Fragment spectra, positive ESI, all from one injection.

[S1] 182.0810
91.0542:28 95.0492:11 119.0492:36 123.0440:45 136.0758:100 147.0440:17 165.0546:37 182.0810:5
C9H11NO3, seen as [M+H]+. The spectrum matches Tyrosine, NC(Cc1ccc(O)cc1)C(=O)O (MSI level 2). Class: Organic acids and derivatives / Carboxylic acids and derivatives. Elutes at 3.2 min.
Fragment ions: 91.0542 = C7H7+ loss of C2H5NO3; 95.0492 = C6H7O+ loss of C3H5NO2; 119.0492 = C8H7O+ loss of CH5NO2; 123.0440 = C7H7O2+ loss of C2H5NO; 136.0758 = C8H10NO+ loss of CH2O2; 147.0440 = C9H7O2+ loss of H2O + NH3; 165.0546 = C9H9O3+ loss of NH3; 182.0810 = C9H12NO3+ precursor

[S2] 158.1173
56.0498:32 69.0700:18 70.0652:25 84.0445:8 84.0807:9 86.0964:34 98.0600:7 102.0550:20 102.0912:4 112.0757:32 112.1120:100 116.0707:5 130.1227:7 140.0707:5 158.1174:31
C8H16NO2+; most likely C8H15NO2 as [M+H]+. No structure assigned. (p = 0.87). Elutes at 3.2 min.
Structure candidates for C8H15NO2 [M+H]+, most likely first: 0.13 2-(ethenylamino)-4-methylpentanoic acid, C=CNC(CC(C)C)C(=O)O; 0.04 2-methyl-4-(2-methylpropyl)-1,3-oxazolidin-5-one, CC(C)CC1NC(C)OC1=O; 0.83 something else
Fragment ions: 56.0498 = C3H6N+; 69.0700 = C5H9+ loss of C3H7NO2; 70.0652 = C4H8N+ loss of C4H8O2; 84.0445 = C4H6NO+ loss of C4H10O; 84.0807 = C5H10N+ loss of C3H6O2; 86.0964 = C5H12N+ loss of C3H4O2; 98.0600 = C5H8NO+ loss of C3H8O; 102.0550 = C4H8NO2+ loss of C4H8; 102.0912 = C5H12NO+ loss of C3H4O; 112.0757 = C6H10NO+ loss of C2H6O; 112.1120 = C7H14N+ loss of CH2O2; 116.0707 = C5H10NO2+ loss of C3H6; 130.1227 = C7H16NO+ loss of CO; 158.1174 = C8H16NO2+ precursor

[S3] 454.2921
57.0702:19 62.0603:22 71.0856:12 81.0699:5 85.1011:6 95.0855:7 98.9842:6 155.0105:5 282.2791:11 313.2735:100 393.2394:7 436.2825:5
[M+H]+ of LPE 16:0, C21H44NO7P (rule-based lipid annotation). Branching and the place of the chain on the backbone are not determined. Elutes at 3.2 min.
Fragment ions: 57.0702 = C4H9+; 62.0603 = C2H8NO+; 71.0856 = C5H11+; 81.0699 = C6H9+; 85.1011 = C6H13+; 95.0855 = C7H11+; 98.9842 = H4O4P+; 155.0105 = C3H8O5P+; 282.2791 = C18H36NO+; 313.2735 = C19H37O3+; 393.2394 = C19H38O6P+ loss of C2H7NO; 436.2825 = C21H43NO6P+ loss of H2O

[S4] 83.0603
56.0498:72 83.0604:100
C4H7N2+; most likely C4H6N2 as [M+H]+. No structure assigned. Class: Azoles. (p = 0.99). Elutes at 3.2 min.
Structure candidates for C4H6N2 [M+H]+, most likely first: 0.40 Fomepizole, Cc1cn[nH]c1; 0.05 1-Methylimidazole, Cn1ccnc1; 0.04 2-(methylideneamino)propanenitrile, C=NC(C)C#N; 0.51 something else
Fragment ions: 56.0498 = C3H6N+ loss of HCN; 83.0604 = C4H7N2+ precursor

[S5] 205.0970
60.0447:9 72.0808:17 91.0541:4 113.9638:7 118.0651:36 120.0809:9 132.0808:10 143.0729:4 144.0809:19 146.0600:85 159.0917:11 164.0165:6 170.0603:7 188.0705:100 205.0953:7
Neutral formula C11H12N2O2 ([M+H]+); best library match Tryptophan, SMILES NC(Cc1c[nH]c2ccccc12)C(=O)O. Could also be O=C(O)CNCc1c[nH]c2ccccc12. Belongs to Indoles and derivatives. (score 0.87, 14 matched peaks). Elutes at 3.3 min.
Fragment ions: 91.0541 = C7H7+; 118.0651 = C8H8N+ loss of C3H5NO2; 132.0808 = C9H10N+ loss of C2H3NO2; 144.0809 = C10H10N+ loss of CH3NO2; 146.0600 = C9H8NO+ loss of C2H5NO; 159.0917 = C10H11N2+ loss of CH2O2; 170.0603 = C11H8NO+ loss of H2O + NH3; 188.0705 = C11H10NO2+ loss of NH3; 205.0953 = C11H13N2O2+ precursor

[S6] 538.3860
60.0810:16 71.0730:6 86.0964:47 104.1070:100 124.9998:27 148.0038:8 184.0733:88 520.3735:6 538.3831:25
Fragments are those of a lysophosphatidylcholine. Mass fits LPC 19:0, C27H56NO7P, as [M+H]+. Elutes at 3.3 min.
Fragment ions: 60.0810 = C3H10N+; 86.0964 = C5H12N+; 104.1070 = C5H14NO+; 124.9998 = C2H6O4P+; 184.0733 = C5H15NO4P+; 520.3735 = C27H55NO6P+ loss of H2O; 538.3831 = C27H57NO7P+ precursor

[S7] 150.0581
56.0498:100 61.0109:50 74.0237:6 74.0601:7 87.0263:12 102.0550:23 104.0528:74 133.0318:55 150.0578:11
Methionine, C5H11NO2S, [M+H]+, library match (level 2). SMILES CSCCC(N)C(=O)O. Elutes at 3.3 min.
Fragment ions: 56.0498 = C3H6N+ loss of C2H6O2S; 61.0109 = C2H5S+ loss of C3H7NO2; 74.0237 = C2H4NO2+ loss of C3H8S; 74.0601 = C3H8NO+ loss of C2H4OS; 87.0263 = C4H7S+ loss of CH5NO2; 102.0550 = C4H8NO2+ loss of CH4S; 104.0528 = C4H10NS+ loss of CH2O2; 133.0318 = C5H9O2S+ loss of NH3; 150.0578 = C5H12NO2S+ precursor

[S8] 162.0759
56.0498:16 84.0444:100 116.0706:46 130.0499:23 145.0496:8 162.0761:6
[M+H]+, C6H11NO4, COC(=O)CCC(N)C(=O)O, Glutamic acid gamma methyl ester [level 2]. Elutes at 3.3 min.
Fragment ions: 56.0498 = C3H6N+; 84.0444 = C4H6NO+ loss of C2H6O3; 116.0706 = C5H10NO2+ loss of CH2O2; 130.0499 = C5H8NO3+ loss of CH4O; 145.0496 = C6H9O4+ loss of NH3; 162.0761 = C6H12NO4+ precursor

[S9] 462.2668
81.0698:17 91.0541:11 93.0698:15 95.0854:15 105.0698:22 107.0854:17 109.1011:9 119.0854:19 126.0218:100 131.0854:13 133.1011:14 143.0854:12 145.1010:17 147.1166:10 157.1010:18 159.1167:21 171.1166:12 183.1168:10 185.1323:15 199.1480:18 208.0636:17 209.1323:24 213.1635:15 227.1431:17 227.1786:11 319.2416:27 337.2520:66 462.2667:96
Level 3: related to the [M+H-2H2O]+ ion of Taurocholic acid, CC(CCC(=O)NCCS(=O)(=O)O)C1CCC2C3C(O)CC4CC(O)CCC4(C)C3CC(O)C12C, with -H2O (-18.0106 Da). That gives C26H40NO4S+. Elutes at 3.3 min.
Fragment ions: 81.0698 = C6H9+; 91.0541 = C7H7+; 93.0698 = C7H9+; 95.0854 = C7H11+; 105.0698 = C8H9+; 107.0854 = C8H11+; 109.1011 = C8H13+; 119.0854 = C9H11+; 126.0218 = C2H8NO3S+; 131.0854 = C10H11+; 133.1011 = C10H13+; 143.0854 = C11H11+; 145.1010 = C11H13+; 147.1166 = C11H15+; 157.1010 = C12H13+; 159.1167 = C12H15+; 171.1166 = C13H15+; 183.1168 = C14H15+; 185.1323 = C14H17+; 199.1480 = C15H19+; 208.0636 = C7H14NO4S+; 209.1323 = C16H17+; 213.1635 = C16H21+; 227.1786 = C17H23+; 319.2416 = C24H31+; 337.2520 = C24H33O+; 462.2667 = C26H40NO4S+ precursor

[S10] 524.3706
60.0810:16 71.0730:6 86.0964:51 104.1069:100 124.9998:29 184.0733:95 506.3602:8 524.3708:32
lysophosphatidylcholine; LPC 18:0; C26H54NO7P; [M+H]+. Elutes at 3.3 min.
Fragment ions: 60.0810 = C3H10N+; 86.0964 = C5H12N+; 104.1069 = C5H14NO+; 124.9998 = C2H6O4P+; 184.0733 = C5H15NO4P+; 506.3602 = C26H53NO6P+ loss of H2O; 524.3708 = C26H55NO7P+ precursor

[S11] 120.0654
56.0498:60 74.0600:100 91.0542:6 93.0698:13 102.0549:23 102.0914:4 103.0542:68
C4H10NO3+; most likely C4H9NO3 as [M+H]+. No structure assigned. Class: Carboxylic acids and derivatives. (p = 0.96). Elutes at 3.3 min.
Structure candidates for C4H9NO3 [M+H]+, most likely first: 0.43 threonine, CC(O)C(N)C(=O)O; 0.07 O=C(O)CNCCO; 0.50 something else
Fragment ions: 56.0498 = C3H6N+ loss of CH2O2 + H2O; 74.0600 = C3H8NO+ loss of CH2O2; 102.0549 = C4H8NO2+ loss of H2O

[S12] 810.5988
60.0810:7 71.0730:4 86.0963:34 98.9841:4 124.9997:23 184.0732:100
Lipid: PC 38:4 (C46H84NO8P, [M+H]+). Elutes at 3.3 min.
Fragment ions: 60.0810 = C3H10N+; 86.0963 = C5H12N+; 98.9841 = H4O4P+; 124.9997 = C2H6O4P+; 184.0732 = C5H15NO4P+

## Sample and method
Sample origin: Mus musculus
Acquired on: Q Exactive
Preparation in this study: Tissue extracted with aqueous and organic solvents, reverse phase C8 LC, Q Exactive positive mode data dependent MS2, sulfadimethoxine and sulfachloropyridazine internal standards.
This injection: method: C8 reverse phase, positive mode, Q Exactive ddMS2; time: 12 days post infection; treatment: uninfected control; setting: jejunum; material: small intestine tissue; health: healthy; distance from anus: 35 cm
Data set: Mice GIMap Small-Intestine Positive
Accession: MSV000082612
